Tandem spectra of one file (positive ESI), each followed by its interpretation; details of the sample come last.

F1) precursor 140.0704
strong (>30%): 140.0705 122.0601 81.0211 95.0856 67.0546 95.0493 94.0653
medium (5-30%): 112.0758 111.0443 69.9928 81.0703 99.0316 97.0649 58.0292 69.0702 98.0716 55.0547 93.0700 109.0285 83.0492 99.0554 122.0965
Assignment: The ion is C7H10NO2+. Confidence 0.98. Retention time: 0.5 min.
Annotated peaks: 55.0547 C4H7+; 58.0292 C2H4NO+; 67.0546 C5H7+; 69.0702 C5H9+; 69.9928 C2NO2+; 81.0211 C4H3NO+•; 81.0703 C6H9+; 83.0492 C5H7O+; 94.0653 C6H8N+; 95.0493 C6H7O+; 97.0649 C6H9O+; 109.0285 C6H5O2+; 111.0443 C6H7O2+; 112.0758 C6H10NO+; 122.0601 C7H8NO+; 140.0705 precursor

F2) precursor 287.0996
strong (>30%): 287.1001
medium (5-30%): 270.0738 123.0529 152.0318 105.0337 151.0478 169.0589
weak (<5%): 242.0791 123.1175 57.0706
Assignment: Putatively Phenylacetylglutamine (C13H16N2O4, [M+Na]+): NC(=O)CCC(NC(=O)Cc1ccccc1)C(=O)O. Retention time: 1.6 min.
Annotated peaks: 123.0529 C4H8N2NaO+; 151.0478 C5H8N2NaO2+; 152.0318 C5H7NNaO3+; 169.0589 C5H10N2NaO3+; 270.0738 C13H13NNaO4+; 287.1001 precursor

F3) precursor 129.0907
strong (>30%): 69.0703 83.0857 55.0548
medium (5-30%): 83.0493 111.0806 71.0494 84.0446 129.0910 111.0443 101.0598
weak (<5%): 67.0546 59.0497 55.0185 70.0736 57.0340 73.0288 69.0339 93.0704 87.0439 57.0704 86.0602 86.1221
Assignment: C7H13O2+; most likely C7H12O2 as [M+H]+. No structure assigned. Confidence 0.89. Retention time: 0.5 min.
Annotated peaks: 55.0548 C4H7+; 59.0497 C3H7O+; 67.0546 C5H7+; 69.0703 C5H9+; 71.0494 C4H7O+; 83.0493 C5H7O+; 83.0857 C6H11+; 101.0598 C5H9O2+; 111.0806 C7H11O+; 129.0910 precursor

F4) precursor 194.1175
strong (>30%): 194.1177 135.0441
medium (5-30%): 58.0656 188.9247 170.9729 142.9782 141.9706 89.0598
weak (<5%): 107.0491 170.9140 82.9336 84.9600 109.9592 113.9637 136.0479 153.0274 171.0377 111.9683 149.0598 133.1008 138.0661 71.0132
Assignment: The ion is C11H16NO2+. Confidence 0.99. Retention time: 0.5 min.
Candidates, with the chance of each: 4-[2-(methylamino)propyl]benzoic acid, CNC(C)Cc1ccc(C(=O)O)cc1 as [M+H]+, p=6%; 3,4-Methylenedioxy-N-methylamphetamine (MDMA), CNC(C)Cc1ccc2c(c1)OCO2 as [M+H]+, p=6%; (4-carboxyphenyl)methyl-trimethylazanium, C[N+](C)(C)Cc1ccc(C(=O)O)cc1 as [M]+, p=5%; something else, p=83%
Annotated peaks: 58.0656 C3H8N+; 107.0491 C7H7O+; 135.0441 C8H7O2+; 194.1177 precursor

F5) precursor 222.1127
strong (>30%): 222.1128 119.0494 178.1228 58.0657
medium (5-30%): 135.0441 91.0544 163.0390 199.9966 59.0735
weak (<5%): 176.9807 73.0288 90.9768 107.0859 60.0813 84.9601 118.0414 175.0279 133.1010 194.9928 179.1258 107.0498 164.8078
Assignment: The ion is C12H16NO3+. Confidence 1.00. Retention time: 0.8 min.
Candidates for C12H16NO3 [M]+, with the chance of each: C[N+](C)(C)CC(=O)c1ccc(C(=O)O)cc1 (in silico), p=9%; C[N+](C)(C)C(C(=O)O)C(=O)c1ccccc1 (in silico), p=7%; something else, p=84%
Annotated peaks: 58.0657 C3H8N+; 73.0288 C3H5O2+; 91.0544 C7H7+; 119.0494 C8H7O+; 135.0441 C8H7O2+; 163.0390 C9H7O3+; 178.1228 C11H16NO+; 222.1128 precursor

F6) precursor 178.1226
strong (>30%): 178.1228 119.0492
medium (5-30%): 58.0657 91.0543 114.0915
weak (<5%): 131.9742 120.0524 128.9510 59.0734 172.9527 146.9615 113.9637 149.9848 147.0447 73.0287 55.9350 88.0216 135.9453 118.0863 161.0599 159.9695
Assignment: The ion is C11H16NO+. May be an in-source fragment. Confidence 1.00. Retention time: 0.6 min.
Annotated peaks: 58.0657 C3H8N+; 91.0543 C7H7+; 114.0915 C6H12NO+; 119.0492 C8H7O+; 178.1228 precursor

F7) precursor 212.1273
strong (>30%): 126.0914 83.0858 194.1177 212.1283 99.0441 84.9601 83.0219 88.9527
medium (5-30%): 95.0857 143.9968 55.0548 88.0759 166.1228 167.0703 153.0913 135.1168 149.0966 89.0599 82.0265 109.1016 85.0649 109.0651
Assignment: The ion is C11H18NO3+. Confidence 0.99. Retention time: 0.7 min.
Annotated peaks: 55.0548 C4H7+; 83.0858 C6H11+; 85.0649 C5H9O+; 88.0759 C4H10NO+; 95.0857 C7H11+; 99.0441 C5H7O2+; 109.0651 C7H9O+; 109.1016 C8H13+; 126.0914 C7H12NO+; 135.1168 C10H15+; 149.0966 C10H13O+; 153.0913 C9H13O2+; 166.1228 C10H16NO+; 167.0703 C9H11O3+; 194.1177 C11H16NO2+; 212.1283 precursor

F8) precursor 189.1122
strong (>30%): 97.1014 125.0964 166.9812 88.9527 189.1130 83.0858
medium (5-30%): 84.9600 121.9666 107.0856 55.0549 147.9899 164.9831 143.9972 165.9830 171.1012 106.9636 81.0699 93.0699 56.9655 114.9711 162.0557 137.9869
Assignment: C9H17O4+; most likely C9H16O4 as [M+H]+. No structure assigned. Confidence 0.98. Retention time: 1.3 min.
Candidates for C9H16O4 [M+H]+, with the chance of each: Azelaic acid, O=C(O)CCCCCCCC(=O)O, p=14%; something else, p=86%
Annotated peaks: 55.0549 C4H7+; 81.0699 C6H9+; 83.0858 C6H11+; 93.0699 C7H9+; 97.1014 C7H13+; 107.0856 C8H11+; 125.0964 C8H13O+; 171.1012 C9H15O3+; 189.1130 precursor

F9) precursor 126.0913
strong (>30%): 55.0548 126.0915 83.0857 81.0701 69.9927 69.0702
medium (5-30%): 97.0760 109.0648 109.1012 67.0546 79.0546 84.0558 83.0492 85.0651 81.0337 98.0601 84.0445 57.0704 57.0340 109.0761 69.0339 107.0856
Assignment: The ion is C7H12NO+. Confidence 1.00. Retention time: 0.4 min.
Annotated peaks: 55.0548 C4H7+; 57.0340 C3H5O+; 57.0704 C4H9+; 67.0546 C5H7+; 69.0339 C4H5O+; 69.0702 C5H9+; 79.0546 C6H7+; 81.0337 C5H5O+; 81.0701 C6H9+; 83.0492 C5H7O+; 83.0857 C6H11+; 84.0445 C4H6NO+; 85.0651 C5H9O+; 98.0601 C5H8NO+; 109.0648 C7H9O+; 126.0915 precursor

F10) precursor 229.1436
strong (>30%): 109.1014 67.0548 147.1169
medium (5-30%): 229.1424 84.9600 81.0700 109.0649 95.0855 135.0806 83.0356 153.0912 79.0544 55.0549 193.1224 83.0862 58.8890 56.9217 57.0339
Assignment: C12H21O4+; most likely C12H20O4 as [M+H]+. No structure assigned. Confidence 0.94. Retention time: 1.6 min.
Candidates for C12H20O4 [M+H]+, with the chance of each: CCC(O)C(C)C1OC(=O)C(C)=C(O)C1C, p=16%; something else, p=84%
Annotated peaks: 55.0549 C4H7+; 57.0339 C3H5O+; 67.0548 C5H7+; 79.0544 C6H7+; 81.0700 C6H9+; 83.0862 C6H11+; 95.0855 C7H11+; 109.0649 C7H9O+; 109.1014 C8H13+; 135.0806 C9H11O+; 147.1169 C11H15+; 153.0912 C9H13O2+; 193.1224 C12H17O2+; 229.1424 precursor

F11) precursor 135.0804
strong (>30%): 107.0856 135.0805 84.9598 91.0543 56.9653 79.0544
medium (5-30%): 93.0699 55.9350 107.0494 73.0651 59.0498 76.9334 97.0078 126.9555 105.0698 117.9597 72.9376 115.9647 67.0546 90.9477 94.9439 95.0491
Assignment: The ion is C9H11O+. Confidence 0.99. Retention time: 0.6 min.
Annotated peaks: 59.0498 C3H7O+; 67.0546 C5H7+; 79.0544 C6H7+; 91.0543 C7H7+; 93.0699 C7H9+; 95.0491 C6H7O+; 105.0698 C8H9+; 107.0494 C7H7O+; 107.0856 C8H11+; 135.0805 precursor

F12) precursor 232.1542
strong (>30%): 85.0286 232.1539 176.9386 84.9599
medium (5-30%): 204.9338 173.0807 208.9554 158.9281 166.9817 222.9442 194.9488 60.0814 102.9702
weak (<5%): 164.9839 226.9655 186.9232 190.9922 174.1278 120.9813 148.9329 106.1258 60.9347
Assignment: Fragments are those of a acylcarnitine. Mass fits CAR 4:0, C11H21NO4, as [M+H]+. Retention time: 0.7 min.
Annotated peaks: 60.0814 C3H10N+; 85.0286 C4H5O2+; 173.0807 C8H13O4+; 232.1539 precursor

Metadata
Species: Homo sapiens
MS platform: Q Exactive
This injection: run type: standard; method: C18 positive ESI, Q Exactive; material: standard mix of compounds
Study: Amerindians UrbanizationGradient
Tags: feces, urine, skin, urban
Repository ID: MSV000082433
